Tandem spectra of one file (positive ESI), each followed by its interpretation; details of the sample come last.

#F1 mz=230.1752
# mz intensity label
1 57.0704 53 C4H9+
2 67.0546 73 C5H7+
3 69.0702 120 C5H9+
4 71.0494 49 C4H7O+
5 81.0701 108 C6H9+
6 83.0857 106 C6H11+
7 85.0650 34 C5H9O+
8 93.0700 72 C7H9+
9 95.0856 114 C7H11+
10 97.0649 90 C6H9O+
11 107.0857 83 C8H11+
12 109.1013 100 C8H13+
13 111.0806 66 C7H11O+
14 121.1013 117 C9H13+
15 124.1123 30 C8H14N+
16 135.1171 62 C10H15+ (C2H9NO3 lost)
17 137.0964 62
18 149.1327 324 C11H17+ (CH7NO3 lost)
19 150.1361 44
20 159.1169 56 C12H15+ (H9NO3 lost)
21 166.1592 336 C11H20N+ (CH2O2 + H2O lost)
22 167.1431 121 C11H19O+ (CH5NO2 lost)
23 167.1627 52
24 177.1276 90 C12H17O+ (2 H2O + NH3 lost)
25 184.1698 58 C11H22NO+ (CH2O2 lost)
26 194.1543 135 C12H20NO+ (2 H2O lost)
27 195.1385 169 C12H19O2+ (H2O + NH3 lost)
28 212.1648 1000 C12H22NO2+ (H2O lost)
29 213.1484 41 C12H21O3+ (NH3 lost)
30 213.1684 161
Which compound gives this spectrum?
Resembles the [M+H]+ spectrum of Dodecanedioic acid (O=C(O)CCCCCCCCCCC(=O)O, m/z 231.1591); the precursor differs by +HN -O. (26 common, 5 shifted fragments) Likely C12H23NO3, observed as [M+H]+. The link is tentative. RT 3.4 min.

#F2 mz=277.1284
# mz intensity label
1 80.9480 248
2 90.9767 37
3 105.0184 85 C3H5O4+
4 115.0392 49 C5H7O3+
5 129.0185 148 C5H5O4+
6 133.0499 173 C5H9O4+
7 139.0031 34
8 157.0496 1000 C7H9O4+
9 158.0529 78
10 171.1380 79 C10H19O2+
Which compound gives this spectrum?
[M+H]+ of C12H20O7: Triethyl citrate, CCOC(=O)CC(O)(CC(=O)OCC)C(=O)OCC. RT 3.5 min.
Possible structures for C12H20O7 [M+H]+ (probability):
- Triethyl citrate, CCOC(=O)CC(O)(CC(=O)OCC)C(=O)OCC (0.91)
- something else (0.09)

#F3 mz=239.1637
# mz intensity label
1 59.0496 492 C3H7O+
2 67.0546 59 C5H7+
3 71.0494 71 C4H7O+
4 81.0700 136 C6H9+
5 83.0856 75 C6H11+
6 85.0649 49 C5H9O+
7 89.0597 111
8 93.0700 53 C7H9+
9 95.0491 81 C6H7O+
10 95.0857 128 C7H11+
11 100.1121 268
12 105.0336 1000 C7H5O+
13 106.0371 97
14 107.0856 77 C8H11+
15 109.1014 70 C8H13+
16 113.0600 52 C6H9O2+
17 119.0858 61 C9H11+
18 121.1014 153 C9H13+
19 123.0806 530 C8H11O+
20 123.1171 55 C9H15+
21 124.0841 52
22 126.1279 81
23 127.0756 48 C7H11O2+
24 133.0862 51
25 133.1014 72 C10H13+
26 135.1171 85 C10H15+
27 137.0966 62 C9H13O+
28 145.1013 59 C11H13+ (C3H10O3 lost)
29 147.0680 58
30 147.1171 52 C11H15+ (C3H8O3 lost)
31 163.0753 830
32 163.1117 61 C11H15O+ (C3H8O2 lost)
33 164.0789 102
34 167.1546 115
35 221.1539 81 C14H21O2+ (H2O lost)
36 239.1629 127 C14H23O3+ (precursor)
Annotation?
The ion is C14H23O3+. RT 3.5 min.

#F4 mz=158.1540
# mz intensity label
1 57.0704 100 C4H9+
2 70.0655 13
3 72.0810 68 C4H10N+ (C5H10O lost)
4 90.9767 32
5 97.0078 14
6 98.0965 34 C6H12N+ (C3H8O lost)
7 102.0914 387 C5H12NO+ (C4H8 lost)
8 103.0947 19
9 106.9921 22
10 115.1232 12
11 116.1072 16 C6H14NO+ (C3H6 lost)
12 125.0027 24
13 158.1540 1000 C9H20NO+ (precursor)
Best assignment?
The ion is C9H20NO+. RT 3.6 min.

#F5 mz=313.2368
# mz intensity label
1 57.0704 225 C4H9+
2 67.0546 274 C5H7+
3 69.0702 206 C5H9+
4 74.0967 203
5 79.0544 191 C6H7+
6 81.0700 315 C6H9+
7 83.0856 138 C6H11+
8 85.0649 146 C5H9O+
9 85.1012 1000 C6H13+
10 90.9767 182
11 93.0700 252 C7H9+
12 95.0855 522 C7H11+
13 97.0648 219 C6H9O+
14 105.0699 135 C8H9+
15 107.0857 207 C8H11+
16 109.1013 142 C8H13+
17 111.0806 162 C7H11O+
18 113.0962 809 C7H13O+
19 119.0857 137 C9H11+
20 121.1015 497 C9H13+
21 123.0807 181 C8H11O+
22 125.0963 131 C8H13O+
23 135.1173 130 C10H15+
24 137.0963 133 C9H13O+
25 139.1120 156 C9H15O+
26 141.1278 146 C9H17O+
27 147.1171 163 C11H15+
28 149.0964 262 C10H13O+
29 165.1277 197 C11H17O+
30 167.1067 182 C10H15O2+
31 247.1279 130
32 277.2163 437 C18H29O2+ (2 H2O lost)
33 278.2196 186
34 295.2268 683 C18H31O3+ (H2O lost)
35 296.2296 149
36 313.2357 406 C18H33O4+ (precursor)
Which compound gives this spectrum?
The ion is C18H33O4+. RT 3.6 min.

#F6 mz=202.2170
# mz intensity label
1 55.0547 9
2 57.0704 80 C4H9+
3 58.0656 18 C3H8N+
4 62.0605 104 C2H8NO+
5 71.0858 34 C5H11+
6 83.0857 11 C6H11+
7 85.1012 28 C6H13+
8 86.0966 11 C5H12N+
9 95.0857 11 C7H11+
10 97.1013 9
11 123.1172 8
12 125.0058 19
13 128.1436 241 C8H18N+ (C4H10O lost)
14 129.0184 8
15 129.1470 41
16 133.0498 13
17 147.1171 7
18 157.0495 19
19 184.2064 75 C12H26N+ (H2O lost)
20 185.2096 8
21 186.0502 32
22 202.2170 1000 C12H28NO+ (precursor)
What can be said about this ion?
Ion C12H28NO+, likely [M+H]+ of C12H27NO; structure open. RT 3.6 min.

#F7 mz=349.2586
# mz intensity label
1 57.0703 138 C4H9+
2 67.0545 151 C5H7+
3 69.0702 209 C5H9+
4 71.0858 220 C5H11+
5 74.0967 170
6 79.0545 141 C6H7+
7 81.0701 318 C6H9+
8 85.1013 497 C6H13+
9 93.0700 215 C7H9+
10 95.0856 469 C7H11+
11 97.0649 104 C6H9O+
12 97.1013 108 C7H13+
13 99.0805 160 C6H11O+
14 105.0700 115 C8H9+
15 107.0856 171 C8H11+
16 109.1013 128 C8H13+
17 113.0962 519 C7H13O+
18 121.1014 345 C9H13+
19 125.0965 103 C8H13O+
20 131.0859 119 C10H11+
21 139.1121 327 C9H15O+
22 141.1279 140 C9H17O+
23 147.1171 225 C11H15+
24 149.0964 122 C10H13O+
25 155.1068 122 C9H15O2+
26 161.1325 110 C12H17+
27 165.1276 186 C11H17O+
28 183.1385 122 C11H19O2+
29 185.1177 165 C10H17O3+
30 203.1286 106 C10H19O4+
31 211.1333 112
32 277.2163 750 C18H29O2+ (H8O4 lost)
33 278.2197 178
34 295.2268 1000 C18H31O3+ (3 H2O lost)
35 296.2302 261
36 313.2378 116 C18H33O4+ (2 H2O lost)
What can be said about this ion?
Ion C18H37O6+, likely [M+H]+ of C18H36O6; structure open. RT 3.6 min.
Possible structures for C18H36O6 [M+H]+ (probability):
- 9,10,12,13-Tetrahydroxyoctadecanoic acid, CCCCCC(O)C(O)CC(O)C(O)CCCCCCCC(=O)O (0.34)
- Tetrasclerol E, CCCC(O)C(O)CCC(O)C(O)CCCCCCCCC(=O)O (0.06)
- something else (0.60)

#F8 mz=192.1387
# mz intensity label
1 57.0704 51 C4H9+
2 59.0496 292 C3H7O+
3 93.0699 42 C7H9+ (C5H9NO lost)
4 95.0856 36
5 100.0243 50
6 100.0757 56 C5H10NO+ (C7H8 lost)
7 105.0700 33
8 107.0856 37
9 109.0650 50 C7H9O+ (C5H9N lost)
10 109.1013 32
11 110.0089 60
12 119.0494 1000 C8H7O+ (C4H11N lost)
13 120.0527 89
14 128.0195 404
15 129.0203 32
16 130.0171 49
17 133.1014 40
18 135.0446 51
19 135.1172 106 C10H15+ (C2H3NO lost)
20 146.0303 31
21 175.1484 43
22 192.1387 707 C12H18NO+ (precursor)
Best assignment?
The ion is C12H18NO+. Likely class: Benzene and substituted derivatives. RT 3.7 min.

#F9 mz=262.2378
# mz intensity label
1 56.0500 55 C3H6N+
2 57.0704 31 C4H9+
3 58.0656 47 C3H8N+
4 71.0857 19 C5H11+
5 74.0603 78 C3H8NO+
6 80.9481 20
7 86.0601 17 C4H8NO+
8 88.0757 60 C4H10NO+
9 90.9768 21
10 118.0865 31 C5H12NO2+
11 122.0814 70 C4H12NO3+
12 214.2168 376 C13H28NO+ (CH4O2 lost)
13 215.2200 61
14 244.2275 14
15 262.2377 1000 C14H32NO3+ (precursor)
Annotation?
The ion is C14H32NO3+. RT 3.7 min.

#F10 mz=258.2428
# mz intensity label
1 55.0547 287 C4H7+
2 57.0703 596 C4H9+
3 67.0546 220 C5H7+
4 69.0702 1000 C5H9+
5 71.0495 113 C4H7O+
6 71.0859 240 C5H11+
7 81.0701 421 C6H9+
8 83.0857 546 C6H11+
9 85.0648 250 C5H9O+
10 85.1013 166 C6H13+
11 93.0699 112 C7H9+
12 95.0856 628 C7H11+
13 97.0648 159 C6H9O+
14 97.1012 562 C7H13+
15 109.1013 230 C8H13+
16 111.1169 606 C8H15+
17 113.0599 165 C6H9O2+
18 119.0857 129 C9H11+
19 121.1014 207 C9H13+
20 123.0805 121 C8H11O+
21 123.1170 178 C9H15+
22 125.1328 231 C9H17+
23 133.1016 138 C10H13+
24 135.1172 117 C10H15+
25 149.1326 117
26 161.1325 371
27 163.1482 141 C12H19+ (C3H13NO2 lost)
28 179.1432 411
29 197.1540 269
30 198.2222 424 C13H28N+ (C2H4O2 lost)
31 199.2061 270 C13H27O+ (C2H5NO lost)
32 214.1803 482 C12H24NO2+ (C3H8 lost)
33 215.1643 143
34 223.1693 234
35 241.2160 162 C15H29O2+ (NH3 lost)
36 258.2430 170 C15H32NO2+ (precursor)
What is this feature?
The ion is C15H32NO2+. RT 3.7 min.

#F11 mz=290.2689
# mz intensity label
1 55.0547 29 C4H7+
2 57.0340 102 C3H5O+
3 59.0496 50 C3H7O+
4 67.0546 26 C5H7+
5 70.0655 51 C4H8N+
6 71.0494 67 C4H7O+
7 71.0857 34 C5H11+
8 81.0701 63 C6H9+
9 83.0856 47 C6H11+
10 85.0651 35 C5H9O+
11 88.0758 100 C4H10NO+
12 90.9768 37
13 91.8888 44
14 95.0491 37 C6H7O+
15 95.0855 89 C7H11+
16 99.0805 51 C6H11O+
17 102.0914 90 C5H12NO+
18 109.1014 60 C8H13+
19 113.0597 47 C6H9O2+
20 118.0862 59 C5H12NO2+
21 121.1015 44 C9H13+
22 141.9138 28
23 149.1326 38 C11H17+
24 169.0859 46
25 227.2005 76 C14H27O2+ (C2H9NO lost)
26 228.2323 409 C14H30NO+ (C2H6O2 lost)
27 229.2354 36
28 255.1954 35
29 272.2586 57 C16H34NO2+ (H2O lost)
30 290.2690 1000 C16H36NO3+ (precursor)
Identity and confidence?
Best ion formula, uncertain: C16H36NO3+. RT 3.7 min.

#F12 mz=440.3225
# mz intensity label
1 57.0340 148 C3H5O+
2 59.0496 1000 C3H7O+
3 69.0702 63 C5H9+
4 81.0701 94 C6H9+
5 89.0598 223 C4H9O2+
6 90.9767 85
7 97.0649 172 C6H9O+
8 115.0756 557 C6H11O2+
9 117.0910 312 C6H13O2+
10 123.0418 53
11 123.1169 64 C9H15+
12 133.0861 143 C6H13O3+
13 141.1280 77 C9H17O+
14 158.9640 56
15 171.8336 51
16 173.1174 61 C9H17O3+
17 175.1330 119 C9H19O3+
18 195.1233 57 C8H19O5+
19 208.9371 47
20 232.9559 49
21 240.9020 44
22 283.8480 47
What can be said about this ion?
Ion C21H46NO8+, likely [M+NH4]+ of C21H42O8; structure open. Likely class: Organooxygen compounds. RT 3.8 min.
Possible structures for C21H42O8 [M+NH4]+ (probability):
- CC(O)COC(C)COC(C)COC(C)COC(C)COC(C)COCC1CO1 (in silico) (0.10)
- CC(=O)COC(C)COC(C)COC(C)COC(C)COC(C)COC(C)CO (in silico) (0.03)
- something else (0.87)

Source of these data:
MS platform: Q Exactive
Sample metadata: run type: blank
Title: Mono-Colonized GF Reporter Mice
